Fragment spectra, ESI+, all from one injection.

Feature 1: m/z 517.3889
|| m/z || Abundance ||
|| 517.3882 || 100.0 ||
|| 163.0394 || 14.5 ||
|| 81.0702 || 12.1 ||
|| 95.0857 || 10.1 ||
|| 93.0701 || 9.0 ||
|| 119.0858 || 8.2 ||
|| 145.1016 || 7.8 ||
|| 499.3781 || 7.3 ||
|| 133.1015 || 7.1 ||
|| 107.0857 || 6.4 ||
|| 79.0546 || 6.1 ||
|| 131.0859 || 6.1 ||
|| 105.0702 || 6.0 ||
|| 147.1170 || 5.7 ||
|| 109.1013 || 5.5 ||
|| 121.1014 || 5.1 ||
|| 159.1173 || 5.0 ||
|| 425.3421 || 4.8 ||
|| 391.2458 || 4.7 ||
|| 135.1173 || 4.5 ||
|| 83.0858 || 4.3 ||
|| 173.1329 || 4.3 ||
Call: Ion formula C32H53O5+; adduct and structure open. Observed at 12.6 min.
Peaks: 79.0546: C6H7+; 81.0702: C6H9+; 83.0858: C6H11+; 93.0701: C7H9+; 95.0857: C7H11+; 105.0702: C8H9+; 107.0857: C8H11+; 109.1013: C8H13+; 119.0858: C9H11+; 121.1014: C9H13+; 131.0859: C10H11+; 133.1015: C10H13+; 135.1173: C10H15+; 145.1016: C11H13+; 147.1170: C11H15+; 159.1173: C12H15+; 163.0394: C9H7O3+; 173.1329: C13H17+; 425.3421: C29H45O2+ (loss of C3H8O3); 499.3781: C32H51O4+ (loss of H2O); 517.3882: C32H53O5+ (precursor)

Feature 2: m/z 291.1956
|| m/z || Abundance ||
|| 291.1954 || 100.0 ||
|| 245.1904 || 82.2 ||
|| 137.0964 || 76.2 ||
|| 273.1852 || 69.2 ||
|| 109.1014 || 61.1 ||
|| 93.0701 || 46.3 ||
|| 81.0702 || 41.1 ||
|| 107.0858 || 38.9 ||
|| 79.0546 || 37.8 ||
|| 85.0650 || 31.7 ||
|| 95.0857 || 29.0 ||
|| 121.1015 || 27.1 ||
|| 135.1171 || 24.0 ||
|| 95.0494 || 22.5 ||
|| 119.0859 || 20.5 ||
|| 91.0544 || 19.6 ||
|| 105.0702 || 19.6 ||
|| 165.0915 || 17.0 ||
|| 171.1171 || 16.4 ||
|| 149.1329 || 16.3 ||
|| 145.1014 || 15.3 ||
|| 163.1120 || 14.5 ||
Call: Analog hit: FA 18:4 | [M+H]+ | delta +13.9793 | +O -H2. Ion C18H27O3+, neutral C18H26O3. The formula is firmer than the structure. Observed at 12.7 min.
Peaks: 79.0546: C6H7+; 81.0702: C6H9+; 91.0544: C7H7+; 93.0701: C7H9+; 95.0494: C6H7O+; 95.0857: C7H11+; 105.0702: C8H9+; 107.0858: C8H11+; 109.1014: C8H13+; 119.0859: C9H11+; 121.1015: C9H13+; 135.1171: C10H15+; 137.0964: C9H13O+; 145.1014: C11H13+; 149.1329: C11H17+; 163.1120: C11H15O+; 165.0915: C10H13O2+; 171.1171: C13H15+; 245.1904: C17H25O+ (loss of CH2O2); 273.1852: C18H25O2+ (loss of H2O); 291.1954: C18H27O3+ (precursor)

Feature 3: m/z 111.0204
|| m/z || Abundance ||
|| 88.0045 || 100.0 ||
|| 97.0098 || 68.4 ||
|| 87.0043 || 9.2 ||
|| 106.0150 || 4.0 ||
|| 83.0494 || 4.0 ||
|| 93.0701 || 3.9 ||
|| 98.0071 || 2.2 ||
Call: Unknown. Observed at 12.9 min.

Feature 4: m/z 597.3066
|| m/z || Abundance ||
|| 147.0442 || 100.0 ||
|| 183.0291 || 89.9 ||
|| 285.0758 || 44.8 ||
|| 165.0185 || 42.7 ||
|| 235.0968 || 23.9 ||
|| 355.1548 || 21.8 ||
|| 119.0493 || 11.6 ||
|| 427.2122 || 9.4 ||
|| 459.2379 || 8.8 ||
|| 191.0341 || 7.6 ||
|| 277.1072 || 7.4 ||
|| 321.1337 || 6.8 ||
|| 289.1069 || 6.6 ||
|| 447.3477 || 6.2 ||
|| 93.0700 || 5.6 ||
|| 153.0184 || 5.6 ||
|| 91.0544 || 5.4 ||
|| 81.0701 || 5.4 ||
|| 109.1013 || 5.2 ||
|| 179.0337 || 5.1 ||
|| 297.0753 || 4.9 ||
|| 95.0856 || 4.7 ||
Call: Ion formula C34H45O9+; adduct and structure open. Observed at 13.0 min.
Peaks: 81.0701: C6H9+; 91.0544: C7H7+; 93.0700: C7H9+; 95.0856: C7H11+; 109.1013: C8H13+; 119.0493: C8H7O+; 147.0442: C9H7O2+; 153.0184: C7H5O4+; 165.0185: C8H5O4+; 179.0337: C9H7O4+; 183.0291: C8H7O5+; 191.0341: C10H7O4+; 235.0968: C13H15O4+; 277.1072: C15H17O5+; 285.0758: C16H13O5+; 289.1069: C16H17O5+; 297.0753: C17H13O5+; 321.1337: C17H21O6+; 355.1548: C21H23O5+; 427.2122: C25H31O6+; 459.2379: C26H35O7+

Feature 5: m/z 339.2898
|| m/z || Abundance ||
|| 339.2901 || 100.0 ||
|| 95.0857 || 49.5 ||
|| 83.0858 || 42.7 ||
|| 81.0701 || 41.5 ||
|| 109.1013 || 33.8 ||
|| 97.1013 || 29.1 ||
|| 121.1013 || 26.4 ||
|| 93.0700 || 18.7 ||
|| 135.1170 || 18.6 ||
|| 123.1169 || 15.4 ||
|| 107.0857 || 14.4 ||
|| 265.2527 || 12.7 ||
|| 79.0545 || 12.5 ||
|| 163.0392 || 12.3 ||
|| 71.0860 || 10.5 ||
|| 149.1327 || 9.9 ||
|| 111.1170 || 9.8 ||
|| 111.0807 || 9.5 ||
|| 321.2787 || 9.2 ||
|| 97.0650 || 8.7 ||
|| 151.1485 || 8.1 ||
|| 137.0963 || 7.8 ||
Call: Ion C21H39O3+, likely [M+H-H2O]+ of C21H40O4; structure open. Class: Glycerolipids. Observed at 13.0 min.
Peaks: 71.0860: C5H11+; 79.0545: C6H7+; 81.0701: C6H9+; 83.0858: C6H11+; 93.0700: C7H9+; 95.0857: C7H11+; 97.0650: C6H9O+; 97.1013: C7H13+; 107.0857: C8H11+; 109.1013: C8H13+; 111.0807: C7H11O+; 111.1170: C8H15+; 121.1013: C9H13+; 123.1169: C9H15+; 135.1170: C10H15+; 137.0963: C9H13O+; 149.1327: C11H17+; 151.1485: C11H19+; 265.2527: C18H33O+ (loss of C3H6O2); 321.2787: C21H37O2+ (loss of H2O); 339.2901: C21H39O3+ (precursor)

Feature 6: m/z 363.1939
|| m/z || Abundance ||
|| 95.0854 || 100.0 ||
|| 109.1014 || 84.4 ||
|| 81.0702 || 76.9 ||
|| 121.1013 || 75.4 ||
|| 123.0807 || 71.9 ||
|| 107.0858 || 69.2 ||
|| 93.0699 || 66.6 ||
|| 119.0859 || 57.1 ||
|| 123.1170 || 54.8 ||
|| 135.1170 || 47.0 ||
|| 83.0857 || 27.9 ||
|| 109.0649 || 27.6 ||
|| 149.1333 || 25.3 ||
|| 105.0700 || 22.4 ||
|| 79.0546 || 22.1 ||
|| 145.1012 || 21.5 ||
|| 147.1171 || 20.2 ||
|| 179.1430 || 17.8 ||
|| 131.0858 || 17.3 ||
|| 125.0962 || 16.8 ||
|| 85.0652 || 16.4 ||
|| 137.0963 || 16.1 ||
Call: Best formula C22H28O3 as [M+Na]+; not identified further. Observed at 13.0 min.
Peaks: 79.0546: C6H7+; 81.0702: C6H9+; 83.0857: C6H11+; 85.0652: C5H9O+; 93.0699: C7H9+; 95.0854: C7H11+; 105.0700: C8H9+; 107.0858: C8H11+; 109.0649: C7H9O+; 109.1014: C8H13+; 119.0859: C9H11+; 121.1013: C9H13+; 123.0807: C8H11O+; 123.1170: C9H15+; 125.0962: C8H13O+; 131.0858: C10H11+; 135.1170: C10H15+; 137.0963: C9H13O+; 145.1012: C11H13+; 147.1171: C11H15+; 149.1333: C11H17+; 179.1430: C12H19O+

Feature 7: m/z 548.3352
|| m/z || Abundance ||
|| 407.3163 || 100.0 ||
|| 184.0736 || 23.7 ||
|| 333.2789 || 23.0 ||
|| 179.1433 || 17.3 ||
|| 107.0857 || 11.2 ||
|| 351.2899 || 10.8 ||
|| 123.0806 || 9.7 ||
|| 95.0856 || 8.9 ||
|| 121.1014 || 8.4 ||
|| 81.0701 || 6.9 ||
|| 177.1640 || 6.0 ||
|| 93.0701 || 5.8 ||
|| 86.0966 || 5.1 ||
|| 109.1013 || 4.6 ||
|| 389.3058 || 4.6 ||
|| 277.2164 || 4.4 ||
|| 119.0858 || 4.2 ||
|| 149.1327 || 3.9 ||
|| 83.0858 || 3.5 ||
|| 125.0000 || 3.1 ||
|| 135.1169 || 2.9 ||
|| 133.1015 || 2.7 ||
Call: Ion formula C27H51NO8P+; adduct and structure open. Class: Glycerophospholipids. Observed at 13.1 min.
Peaks: 81.0701: C6H9+; 86.0966: C5H12N+; 93.0701: C7H9+; 95.0856: C7H11+; 107.0857: C8H11+; 109.1013: C8H13+; 119.0858: C9H11+; 121.1014: C9H13+; 123.0806: C8H11O+; 177.1640: C13H21+; 179.1433: C12H19O+; 184.0736: C5H15NO4P+; 277.2164: C18H29O2+; 333.2789: C22H37O2+; 351.2899: C22H39O3+; 389.3058: C25H41O3+; 407.3163: C25H43O4+

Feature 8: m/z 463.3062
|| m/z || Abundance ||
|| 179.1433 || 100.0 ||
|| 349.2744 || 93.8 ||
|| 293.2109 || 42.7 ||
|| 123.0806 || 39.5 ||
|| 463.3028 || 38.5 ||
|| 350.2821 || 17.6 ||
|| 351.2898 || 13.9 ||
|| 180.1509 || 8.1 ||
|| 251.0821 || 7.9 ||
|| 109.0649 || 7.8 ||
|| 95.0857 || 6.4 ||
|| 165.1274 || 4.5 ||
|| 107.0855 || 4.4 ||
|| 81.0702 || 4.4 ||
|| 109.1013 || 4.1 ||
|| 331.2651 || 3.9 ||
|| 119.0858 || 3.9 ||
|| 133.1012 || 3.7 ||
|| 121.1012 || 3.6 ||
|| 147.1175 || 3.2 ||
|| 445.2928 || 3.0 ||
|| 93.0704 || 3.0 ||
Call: Ion formula C27H43O6+; adduct and structure open. Class: Fatty Acyls. Observed at 13.1 min.
Peaks: 81.0702: C6H9+; 95.0857: C7H11+; 107.0855: C8H11+; 109.0649: C7H9O+; 109.1013: C8H13+; 123.0806: C8H11O+; 165.1274: C11H17O+; 179.1433: C12H19O+; 293.2109: C18H29O3+; 349.2744: C22H37O3+; 350.2821: C22H38O3+•; 351.2898: C22H39O3+; 463.3028: C27H43O6+ (precursor)

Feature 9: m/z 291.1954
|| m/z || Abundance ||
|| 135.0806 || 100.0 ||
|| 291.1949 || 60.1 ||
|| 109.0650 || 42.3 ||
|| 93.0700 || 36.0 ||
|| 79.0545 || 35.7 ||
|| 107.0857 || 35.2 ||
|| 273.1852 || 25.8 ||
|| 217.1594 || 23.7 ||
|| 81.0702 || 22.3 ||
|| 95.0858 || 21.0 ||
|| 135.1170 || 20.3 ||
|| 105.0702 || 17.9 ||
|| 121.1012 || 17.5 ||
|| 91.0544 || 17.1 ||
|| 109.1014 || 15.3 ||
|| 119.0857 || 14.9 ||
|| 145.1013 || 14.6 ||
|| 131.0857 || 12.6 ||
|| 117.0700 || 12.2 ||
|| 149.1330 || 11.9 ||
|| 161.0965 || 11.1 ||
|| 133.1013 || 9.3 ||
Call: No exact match. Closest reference: Normethandrone, CC1(O)CCC2C3CCC4=CC(=O)CCC4C3CCC21C ([M+H]+ 289.2162), shifted by +1.9793 (+O -CH2). Formula C18H26O3, [M+H]+. The scaffold is a hypothesis. Observed at 13.1 min.
Peaks: 79.0545: C6H7+; 81.0702: C6H9+; 91.0544: C7H7+; 93.0700: C7H9+; 95.0858: C7H11+; 105.0702: C8H9+; 107.0857: C8H11+; 109.0650: C7H9O+; 109.1014: C8H13+; 117.0700: C9H9+; 119.0857: C9H11+; 121.1012: C9H13+; 131.0857: C10H11+; 133.1013: C10H13+; 135.0806: C9H11O+; 135.1170: C10H15+; 145.1013: C11H13+; 149.1330: C11H17+; 161.0965: C11H13O+; 273.1852: C18H25O2+ (loss of H2O); 291.1949: C18H27O3+ (precursor)

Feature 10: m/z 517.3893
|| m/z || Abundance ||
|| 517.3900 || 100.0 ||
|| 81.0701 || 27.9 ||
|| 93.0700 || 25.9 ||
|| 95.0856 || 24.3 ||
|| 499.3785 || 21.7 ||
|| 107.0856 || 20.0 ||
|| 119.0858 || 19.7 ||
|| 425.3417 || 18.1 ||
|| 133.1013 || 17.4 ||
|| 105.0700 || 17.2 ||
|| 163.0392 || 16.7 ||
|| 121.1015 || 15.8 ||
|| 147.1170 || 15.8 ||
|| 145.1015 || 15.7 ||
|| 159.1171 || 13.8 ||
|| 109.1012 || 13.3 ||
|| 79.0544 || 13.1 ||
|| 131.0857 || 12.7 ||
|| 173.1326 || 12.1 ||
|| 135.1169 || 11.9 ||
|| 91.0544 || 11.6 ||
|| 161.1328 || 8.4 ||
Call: Ion formula C32H53O5+; adduct and structure open. Observed at 13.3 min.
Peaks: 79.0544: C6H7+; 81.0701: C6H9+; 91.0544: C7H7+; 93.0700: C7H9+; 95.0856: C7H11+; 105.0700: C8H9+; 107.0856: C8H11+; 109.1012: C8H13+; 119.0858: C9H11+; 121.1015: C9H13+; 131.0857: C10H11+; 133.1013: C10H13+; 135.1169: C10H15+; 145.1015: C11H13+; 147.1170: C11H15+; 159.1171: C12H15+; 161.1328: C12H17+; 163.0392: C9H7O3+; 173.1326: C13H17+; 425.3417: C29H45O2+ (loss of C3H8O3); 499.3785: C32H51O4+ (loss of H2O); 517.3900: C32H53O5+ (precursor)

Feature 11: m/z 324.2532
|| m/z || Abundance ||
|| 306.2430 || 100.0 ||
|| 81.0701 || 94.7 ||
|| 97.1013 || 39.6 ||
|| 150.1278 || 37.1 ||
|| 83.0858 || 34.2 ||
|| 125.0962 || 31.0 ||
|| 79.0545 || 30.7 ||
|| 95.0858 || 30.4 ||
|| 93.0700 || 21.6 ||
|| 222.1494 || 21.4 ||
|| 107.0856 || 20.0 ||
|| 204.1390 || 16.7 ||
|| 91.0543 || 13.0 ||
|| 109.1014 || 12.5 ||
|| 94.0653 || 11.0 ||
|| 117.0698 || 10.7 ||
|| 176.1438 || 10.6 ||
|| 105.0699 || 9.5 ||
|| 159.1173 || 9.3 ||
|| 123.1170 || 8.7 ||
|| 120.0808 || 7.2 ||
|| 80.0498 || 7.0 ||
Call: Ion C19H34NO3+, likely [M+H]+ of C19H33NO3; structure open. Class: Fatty Acyls. Observed at 13.3 min.
Peaks: 79.0545: C6H7+; 80.0498: C5H6N+; 81.0701: C6H9+; 83.0858: C6H11+; 91.0543: C7H7+; 93.0700: C7H9+; 94.0653: C6H8N+; 95.0858: C7H11+; 97.1013: C7H13+; 105.0699: C8H9+; 107.0856: C8H11+; 109.1014: C8H13+; 117.0698: C9H9+; 120.0808: C8H10N+; 123.1170: C9H15+; 125.0962: C8H13O+; 150.1278: C10H16N+; 159.1173: C12H15+; 176.1438: C12H18N+; 222.1494: C13H20NO2+; 306.2430: C19H32NO2+ (loss of H2O)

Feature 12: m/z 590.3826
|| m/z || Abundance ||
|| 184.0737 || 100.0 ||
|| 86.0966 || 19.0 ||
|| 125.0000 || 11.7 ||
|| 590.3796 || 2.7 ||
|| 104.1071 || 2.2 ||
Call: Lipid PC 22:2 (C30H56NO8P, [M+H]+); chains and positions are not fixed. Observed at 13.4 min.
Peaks: 86.0966: C5H12N+; 125.0000: C2H6O4P+; 184.0737: C5H15NO4P+; 590.3796: C30H57NO8P+ (precursor)

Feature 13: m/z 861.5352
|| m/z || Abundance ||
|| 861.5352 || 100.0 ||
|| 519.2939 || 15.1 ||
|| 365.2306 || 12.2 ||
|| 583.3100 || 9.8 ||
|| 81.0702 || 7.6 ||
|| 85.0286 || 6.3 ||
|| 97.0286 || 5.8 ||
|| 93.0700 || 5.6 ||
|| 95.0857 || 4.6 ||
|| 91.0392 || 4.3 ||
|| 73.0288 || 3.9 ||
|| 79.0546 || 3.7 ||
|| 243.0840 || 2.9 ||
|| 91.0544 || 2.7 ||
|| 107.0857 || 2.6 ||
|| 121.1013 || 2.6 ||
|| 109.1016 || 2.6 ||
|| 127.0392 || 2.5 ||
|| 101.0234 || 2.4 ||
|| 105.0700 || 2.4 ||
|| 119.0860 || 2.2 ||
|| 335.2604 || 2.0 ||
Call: Ion C46H78NaO13+, likely [M+Na]+ of C46H78O13; structure open. Observed at 13.6 min.
Peaks: 73.0288: C3H5O2+; 79.0546: C6H7+; 81.0702: C6H9+; 85.0286: C4H5O2+; 91.0392: C3H7O3+; 91.0544: C7H7+; 93.0700: C7H9+; 95.0857: C7H11+; 97.0286: C5H5O2+; 101.0234: C4H5O3+; 105.0700: C8H9+; 107.0857: C8H11+; 109.1016: C8H13+; 119.0860: C9H11+; 121.1013: C9H13+; 127.0392: C6H7O3+; 243.0840: C9H16NaO6+; 365.2306: C19H34NaO5+; 519.2939: C27H44NaO8+; 861.5352: C46H78NaO13+ (precursor)

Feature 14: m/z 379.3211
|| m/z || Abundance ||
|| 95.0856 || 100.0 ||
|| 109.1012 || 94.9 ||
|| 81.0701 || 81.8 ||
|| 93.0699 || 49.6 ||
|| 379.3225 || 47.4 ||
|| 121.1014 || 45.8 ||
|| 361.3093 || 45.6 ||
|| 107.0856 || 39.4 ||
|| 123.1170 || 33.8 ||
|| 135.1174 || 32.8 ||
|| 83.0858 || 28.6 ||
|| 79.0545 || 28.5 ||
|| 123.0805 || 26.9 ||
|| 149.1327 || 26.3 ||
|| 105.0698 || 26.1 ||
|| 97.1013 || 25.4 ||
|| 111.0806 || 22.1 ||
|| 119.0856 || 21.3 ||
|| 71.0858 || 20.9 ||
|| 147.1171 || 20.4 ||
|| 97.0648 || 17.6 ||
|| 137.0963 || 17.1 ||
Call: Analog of FA 20:2; mass difference +70.0419, +C4H6O. Ion C24H43O3+, neutral C24H42O3. The scaffold is a hypothesis. Observed at 13.7 min.
Peaks: 79.0545: C6H7+; 81.0701: C6H9+; 83.0858: C6H11+; 93.0699: C7H9+; 95.0856: C7H11+; 97.0648: C6H9O+; 97.1013: C7H13+; 105.0698: C8H9+; 107.0856: C8H11+; 109.1012: C8H13+; 111.0806: C7H11O+; 119.0856: C9H11+; 121.1014: C9H13+; 123.0805: C8H11O+; 123.1170: C9H15+; 135.1174: C10H15+; 137.0963: C9H13O+; 147.1171: C11H15+; 149.1327: C11H17+; 361.3093: C24H41O2+ (loss of H2O); 379.3225: C24H43O3+ (precursor)

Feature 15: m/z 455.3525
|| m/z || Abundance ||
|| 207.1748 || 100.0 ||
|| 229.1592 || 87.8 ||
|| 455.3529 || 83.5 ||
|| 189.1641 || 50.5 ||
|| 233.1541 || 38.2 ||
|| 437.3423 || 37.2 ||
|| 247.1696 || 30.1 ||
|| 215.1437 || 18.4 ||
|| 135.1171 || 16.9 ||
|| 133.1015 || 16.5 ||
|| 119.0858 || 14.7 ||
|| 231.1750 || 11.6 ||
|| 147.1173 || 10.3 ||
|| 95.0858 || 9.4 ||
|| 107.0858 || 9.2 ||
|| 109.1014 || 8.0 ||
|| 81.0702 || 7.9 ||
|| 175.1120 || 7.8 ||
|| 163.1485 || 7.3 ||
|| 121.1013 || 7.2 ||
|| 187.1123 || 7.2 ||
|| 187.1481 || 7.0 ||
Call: Ion formula C30H47O3+; adduct and structure open. Observed at 13.7 min.
Peaks: 81.0702: C6H9+; 95.0858: C7H11+; 107.0858: C8H11+; 109.1014: C8H13+; 119.0858: C9H11+; 121.1013: C9H13+; 133.1015: C10H13+; 135.1171: C10H15+; 147.1173: C11H15+; 163.1485: C12H19+; 175.1120: C12H15O+; 187.1123: C13H15O+; 187.1481: C14H19+; 189.1641: C14H21+; 207.1748: C14H23O+; 215.1437: C15H19O+; 229.1592: C16H21O+; 231.1750: C16H23O+; 233.1541: C15H21O2+; 247.1696: C16H23O2+; 437.3423: C30H45O2+ (loss of H2O); 455.3529: C30H47O3+ (precursor)

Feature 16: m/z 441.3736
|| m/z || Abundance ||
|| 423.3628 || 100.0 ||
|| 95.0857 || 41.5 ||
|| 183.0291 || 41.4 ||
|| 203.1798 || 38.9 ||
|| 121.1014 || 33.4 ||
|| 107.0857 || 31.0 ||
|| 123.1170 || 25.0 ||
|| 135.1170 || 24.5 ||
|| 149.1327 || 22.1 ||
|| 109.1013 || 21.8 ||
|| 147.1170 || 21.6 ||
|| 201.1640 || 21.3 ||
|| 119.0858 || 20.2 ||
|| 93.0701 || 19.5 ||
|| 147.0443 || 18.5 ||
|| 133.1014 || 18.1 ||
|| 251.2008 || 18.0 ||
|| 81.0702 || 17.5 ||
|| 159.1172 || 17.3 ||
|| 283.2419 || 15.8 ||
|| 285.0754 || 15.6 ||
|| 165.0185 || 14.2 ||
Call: Ion formula C30H49O2+; adduct and structure open. Observed at 13.9 min.
Peaks: 81.0702: C6H9+; 93.0701: C7H9+; 95.0857: C7H11+; 107.0857: C8H11+; 109.1013: C8H13+; 119.0858: C9H11+; 121.1014: C9H13+; 123.1170: C9H15+; 133.1014: C10H13+; 135.1170: C10H15+; 147.0443: C9H7O2+; 147.1170: C11H15+; 149.1327: C11H17+; 159.1172: C12H15+; 201.1640: C15H21+; 203.1798: C15H23+; 251.2008: C16H27O2+; 283.2419: C21H31+; 423.3628: C30H47O+ (loss of H2O)

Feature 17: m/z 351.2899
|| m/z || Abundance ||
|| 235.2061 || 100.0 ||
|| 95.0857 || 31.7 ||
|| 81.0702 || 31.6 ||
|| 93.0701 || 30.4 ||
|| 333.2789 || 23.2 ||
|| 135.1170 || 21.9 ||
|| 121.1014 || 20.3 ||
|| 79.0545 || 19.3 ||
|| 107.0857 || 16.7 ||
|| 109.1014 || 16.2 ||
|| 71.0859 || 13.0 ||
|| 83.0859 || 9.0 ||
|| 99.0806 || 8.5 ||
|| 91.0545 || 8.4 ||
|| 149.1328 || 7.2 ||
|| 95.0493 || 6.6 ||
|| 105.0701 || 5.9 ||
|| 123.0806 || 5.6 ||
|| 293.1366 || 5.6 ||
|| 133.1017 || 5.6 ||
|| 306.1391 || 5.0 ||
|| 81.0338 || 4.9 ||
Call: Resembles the [M+H]+ spectrum of FA 18:3;O (m/z 295.2268); the precursor differs by +C4H8. Ion C22H39O3+, neutral C22H38O3. Probably C4H8 more (longer chain); the site is not known. The link is tentative. Observed at 13.9 min.
Peaks: 71.0859: C5H11+; 79.0545: C6H7+; 81.0702: C6H9+; 83.0859: C6H11+; 91.0545: C7H7+; 93.0701: C7H9+; 95.0493: C6H7O+; 95.0857: C7H11+; 99.0806: C6H11O+; 105.0701: C8H9+; 107.0857: C8H11+; 109.1014: C8H13+; 121.1014: C9H13+; 133.1017: C10H13+; 135.1170: C10H15+; 149.1328: C11H17+; 235.2061: C16H27O+; 333.2789: C22H37O2+ (loss of H2O)

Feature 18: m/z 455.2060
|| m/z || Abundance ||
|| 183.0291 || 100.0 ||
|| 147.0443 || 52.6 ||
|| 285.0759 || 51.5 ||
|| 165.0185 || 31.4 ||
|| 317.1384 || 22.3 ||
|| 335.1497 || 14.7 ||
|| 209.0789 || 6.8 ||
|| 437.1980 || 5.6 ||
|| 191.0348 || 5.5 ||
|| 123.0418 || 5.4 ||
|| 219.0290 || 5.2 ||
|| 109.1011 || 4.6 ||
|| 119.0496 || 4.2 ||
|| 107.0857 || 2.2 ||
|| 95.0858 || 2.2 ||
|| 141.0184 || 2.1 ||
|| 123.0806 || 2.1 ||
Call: Formula only (level 4): ion C26H31O7+; adduct uncertain. Observed at 13.9 min.
Peaks: 109.1011: C8H13+; 119.0496: C8H7O+; 147.0443: C9H7O2+; 165.0185: C8H5O4+; 183.0291: C8H7O5+; 191.0348: C10H7O4+; 219.0290: C11H7O5+; 285.0759: C16H13O5+; 317.1384: C18H21O5+; 335.1497: C18H23O6+; 437.1980: C26H29O6+ (loss of H2O)

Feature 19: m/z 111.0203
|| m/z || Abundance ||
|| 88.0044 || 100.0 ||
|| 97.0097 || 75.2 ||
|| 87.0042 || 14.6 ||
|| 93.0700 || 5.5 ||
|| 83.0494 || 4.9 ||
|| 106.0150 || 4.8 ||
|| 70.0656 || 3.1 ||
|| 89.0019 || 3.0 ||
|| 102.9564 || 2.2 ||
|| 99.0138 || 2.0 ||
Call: Unknown. Observed at 14.0 min.

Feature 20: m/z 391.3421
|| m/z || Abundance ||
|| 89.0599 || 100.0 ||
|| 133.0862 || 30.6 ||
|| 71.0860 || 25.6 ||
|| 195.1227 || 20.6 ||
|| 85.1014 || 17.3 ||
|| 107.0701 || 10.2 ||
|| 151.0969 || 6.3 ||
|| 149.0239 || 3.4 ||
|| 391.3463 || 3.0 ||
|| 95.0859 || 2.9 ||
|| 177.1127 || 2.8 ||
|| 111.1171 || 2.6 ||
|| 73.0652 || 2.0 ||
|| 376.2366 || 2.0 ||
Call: Ion formula C22H47O5+; adduct and structure open. Observed at 14.3 min.
Peaks: 71.0860: C5H11+; 85.1014: C6H13+; 107.0701: C4H11O3+; 151.0969: C6H15O4+; 195.1227: C8H19O5+; 391.3463: C22H47O5+ (precursor)

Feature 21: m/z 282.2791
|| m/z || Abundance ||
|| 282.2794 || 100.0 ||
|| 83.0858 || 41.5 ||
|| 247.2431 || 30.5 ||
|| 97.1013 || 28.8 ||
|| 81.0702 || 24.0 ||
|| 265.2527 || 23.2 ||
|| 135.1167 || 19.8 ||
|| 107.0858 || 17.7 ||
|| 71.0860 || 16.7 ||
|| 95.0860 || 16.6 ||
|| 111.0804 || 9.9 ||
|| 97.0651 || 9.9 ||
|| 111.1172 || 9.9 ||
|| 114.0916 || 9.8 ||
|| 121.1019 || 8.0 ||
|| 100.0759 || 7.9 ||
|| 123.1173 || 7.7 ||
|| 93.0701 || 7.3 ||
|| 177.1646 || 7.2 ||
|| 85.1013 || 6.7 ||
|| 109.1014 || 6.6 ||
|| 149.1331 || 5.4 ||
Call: Ion formula C18H36NO+; adduct and structure open. Class: Fatty Acyls. Possibly formed in the source. Observed at 14.4 min.
Peaks: 71.0860: C5H11+; 81.0702: C6H9+; 83.0858: C6H11+; 85.1013: C6H13+; 93.0701: C7H9+; 95.0860: C7H11+; 97.0651: C6H9O+; 97.1013: C7H13+; 100.0759: C5H10NO+; 107.0858: C8H11+; 109.1014: C8H13+; 111.0804: C7H11O+; 111.1172: C8H15+; 114.0916: C6H12NO+; 121.1019: C9H13+; 123.1173: C9H15+; 135.1167: C10H15+; 149.1331: C11H17+; 247.2431: C18H31+ (loss of H2O + NH3); 265.2527: C18H33O+ (loss of NH3); 282.2794: C18H36NO+ (precursor)

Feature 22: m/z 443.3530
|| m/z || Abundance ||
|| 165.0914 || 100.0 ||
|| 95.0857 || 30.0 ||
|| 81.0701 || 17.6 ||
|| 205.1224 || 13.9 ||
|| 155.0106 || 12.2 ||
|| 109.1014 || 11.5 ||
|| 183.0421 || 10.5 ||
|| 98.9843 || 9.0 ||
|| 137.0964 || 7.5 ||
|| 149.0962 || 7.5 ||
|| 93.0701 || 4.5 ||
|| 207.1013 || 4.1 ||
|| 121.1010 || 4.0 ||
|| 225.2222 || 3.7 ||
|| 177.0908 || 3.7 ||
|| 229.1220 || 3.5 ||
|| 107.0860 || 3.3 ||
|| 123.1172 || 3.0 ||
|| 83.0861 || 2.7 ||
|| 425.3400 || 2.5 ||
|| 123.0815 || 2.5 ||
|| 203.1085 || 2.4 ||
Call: Ion formula C29H47O3+; adduct and structure open. Class: Prenol lipids. Observed at 14.4 min.
Peaks: 81.0701: C6H9+; 93.0701: C7H9+; 95.0857: C7H11+; 109.1014: C8H13+; 137.0964: C9H13O+; 149.0962: C10H13O+; 165.0914: C10H13O2+; 205.1224: C13H17O2+; 207.1013: C12H15O3+

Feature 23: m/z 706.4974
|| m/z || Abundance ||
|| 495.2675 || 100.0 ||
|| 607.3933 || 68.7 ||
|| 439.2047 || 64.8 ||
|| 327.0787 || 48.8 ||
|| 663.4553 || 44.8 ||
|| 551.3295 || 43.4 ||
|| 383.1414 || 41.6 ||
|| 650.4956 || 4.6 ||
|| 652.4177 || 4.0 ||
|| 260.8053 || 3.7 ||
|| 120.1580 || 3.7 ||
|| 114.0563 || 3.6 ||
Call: Unknown. Observed at 14.6 min.

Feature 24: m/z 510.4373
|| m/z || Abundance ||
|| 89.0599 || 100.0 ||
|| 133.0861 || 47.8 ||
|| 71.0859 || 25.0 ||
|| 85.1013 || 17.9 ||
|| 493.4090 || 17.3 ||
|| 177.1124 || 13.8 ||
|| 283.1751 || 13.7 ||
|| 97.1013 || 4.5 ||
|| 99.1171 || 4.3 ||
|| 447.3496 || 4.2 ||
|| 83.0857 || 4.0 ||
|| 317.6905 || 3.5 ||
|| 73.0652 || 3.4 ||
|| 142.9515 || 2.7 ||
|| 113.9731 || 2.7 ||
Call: Ion C27H60NO7+, likely [M+NH4]+ of C27H56O7; structure open. Observed at 14.7 min.
Ranked candidates for C27H56O7 [M+NH4]+: CCCCCCCCCCCCCCCOCCOCCOCCOCCOCCOCCO (50%); other (50%)
Peaks: 71.0859: C5H11+; 83.0857: C6H11+; 85.1013: C6H13+; 97.1013: C7H13+; 99.1171: C7H15+; 283.1751: C12H27O7+; 493.4090: C27H57O7+ (loss of NH3)

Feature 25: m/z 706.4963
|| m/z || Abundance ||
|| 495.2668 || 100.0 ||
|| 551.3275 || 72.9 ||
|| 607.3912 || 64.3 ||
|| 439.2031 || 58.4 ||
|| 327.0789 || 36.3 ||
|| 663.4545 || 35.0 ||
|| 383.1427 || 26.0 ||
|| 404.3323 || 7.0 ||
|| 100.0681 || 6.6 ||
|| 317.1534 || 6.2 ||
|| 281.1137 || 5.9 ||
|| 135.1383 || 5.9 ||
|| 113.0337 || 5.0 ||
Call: Not annotated. Observed at 14.7 min.

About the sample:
Species: Solanum lycopersicum
Instrument: Q Exactive
Extract: methanol-water (1:1)
Material: Core
Method: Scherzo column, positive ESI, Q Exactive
Title: Tomato Endophyte Positive Mode
Tags: Tomato, Endophyte
Accession: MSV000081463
